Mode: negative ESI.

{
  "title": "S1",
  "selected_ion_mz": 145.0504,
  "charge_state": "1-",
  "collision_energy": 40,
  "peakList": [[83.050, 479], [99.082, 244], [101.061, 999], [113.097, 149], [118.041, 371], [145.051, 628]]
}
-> The ion is C6H9O4-. (p = 1.00). Retention 0.7 min.

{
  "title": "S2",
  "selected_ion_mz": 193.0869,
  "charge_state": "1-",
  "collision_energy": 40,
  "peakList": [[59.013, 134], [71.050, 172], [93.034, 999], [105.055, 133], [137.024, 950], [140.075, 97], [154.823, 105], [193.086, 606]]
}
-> Fragments: 137.024 C7H5O3-, 93.034 C6H5O-, 71.050 C4H7O-. Ion C11H13O3-, likely [M-H]- of C11H14O3; structure open. (p = 1.00). Retention 0.7 min.
Candidates for C11H14O3 [M-H]-, with the chance of each: Butyl salicylate, CCCCOC(=O)c1ccccc1O, p=0.30; Isobutyl 4-hydroxybenzoate, CC(C)COC(=O)c1ccc(O)cc1, p=0.07; Isobutyl salicylate, CC(C)COC(=O)c1ccccc1O, p=0.05; not listed, p=0.58

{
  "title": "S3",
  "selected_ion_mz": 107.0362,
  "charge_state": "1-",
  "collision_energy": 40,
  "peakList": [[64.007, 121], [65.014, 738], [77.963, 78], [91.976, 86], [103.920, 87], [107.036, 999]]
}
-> Ion C4H3N4-, likely [M-H]- of C4H4N4; structure open. (p = 0.94). Retention 0.7 min.

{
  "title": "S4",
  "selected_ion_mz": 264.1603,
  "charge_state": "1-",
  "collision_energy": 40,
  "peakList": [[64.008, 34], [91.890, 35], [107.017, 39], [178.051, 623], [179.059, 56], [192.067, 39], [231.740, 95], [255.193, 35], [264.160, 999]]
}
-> Ion C15H22NO3-, likely [M-H]- of C15H23NO3; structure open. (p = 0.96). Retention 0.7 min.

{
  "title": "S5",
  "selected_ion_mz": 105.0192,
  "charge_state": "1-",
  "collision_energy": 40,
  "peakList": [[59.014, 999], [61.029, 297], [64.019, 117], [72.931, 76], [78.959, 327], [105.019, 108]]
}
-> The ion is C3H5O4-. (p = 1.00). Retention 0.6 min.

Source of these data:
MS platform: Thermo Q Exactive HF-X Orbitrap
Preparation in this study: Tissue (10 mg) extracted in 80% methanol with heavy-labelled internal standards; HILIC ZIC-pHILIC pH 9; Q Exactive HF-X, positive/negative polarity switching, full MS; pooled QC injected regularly.
Method: data-dependent MS/MS, negative mode
Run type: pooled QC
This injection: chromatography: HILIC; SeQuant ZIC- pHILIC (150 x 2.1mm,5um); material: Brain
Dataset: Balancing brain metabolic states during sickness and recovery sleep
